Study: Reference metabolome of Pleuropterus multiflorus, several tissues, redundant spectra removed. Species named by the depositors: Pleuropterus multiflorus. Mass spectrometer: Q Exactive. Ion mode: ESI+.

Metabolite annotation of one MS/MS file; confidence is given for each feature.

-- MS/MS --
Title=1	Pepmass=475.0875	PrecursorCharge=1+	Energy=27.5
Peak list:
68.998(3)
79.019(4)
85.029(3)
109.029(5) "C6H5O2+"
111.008(4)
123.044(6) "C7H7O2+"
127.039(19) "C6H7O3+"
139.039(7) "C7H7O3+"
143.034(5) "C6H7O4+"
147.044(3)
151.039(20) "C8H7O3+"
153.018(100) "C7H5O4+"
155.034(25) "C7H7O4+"
175.039(7) "C10H7O3+"
179.034(5) "C9H7O4+"
203.034(9) "C11H7O4+"
287.055(29) "C15H11O6+"
305.066(4) "C15H13O7+"
ID: Composition C22H19O12+; not identified further. Confidence 1.00.

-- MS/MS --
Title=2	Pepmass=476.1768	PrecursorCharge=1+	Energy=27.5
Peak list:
61.029(3)
69.034(8) "C4H5O+"
81.034(3)
85.029(20) "C4H5O2+"
86.097(3)
97.029(7) "C5H5O2+"
102.055(2)
109.029(3)
127.039(4)
145.050(4) "C6H9O4+"
147.044(5) "C9H7O2+"
175.039(2)
193.050(15) "C10H9O4+"
197.045(2)
211.060(100) "C10H11O5+"
314.087(4) "C13H16NO8+"
373.113(24) "C16H21O10+"
ID: C20H30NO12+; most likely C20H26O12 as [M+NH4]+. No structure assigned. Confidence 0.92.

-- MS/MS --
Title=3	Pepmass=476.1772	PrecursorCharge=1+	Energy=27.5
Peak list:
85.029(35) "C4H5O2+"
123.044(29) "C7H7O2+"
133.065(25) "C9H9O+"
145.065(33) "C10H9O+"
147.044(31) "C9H7O2+"
161.060(27) "C10H9O2+"
173.060(59) "C11H9O2+"
175.039(22) "C10H7O3+"
197.060(22) "C13H9O2+"
215.071(36) "C13H11O3+"
219.065(66) "C12H11O4+"
233.081(30) "C13H13O4+"
237.076(24) "C12H13O5+"
243.066(33) "C14H11O4+"
261.076(100) "C14H13O5+"
279.086(79) "C14H15O6+"
296.059(33)
297.097(27) "C14H17O7+"
ID: C20H30NO12+; most likely C20H26O12 as [M+NH4]+. No structure assigned. Confidence 0.96.
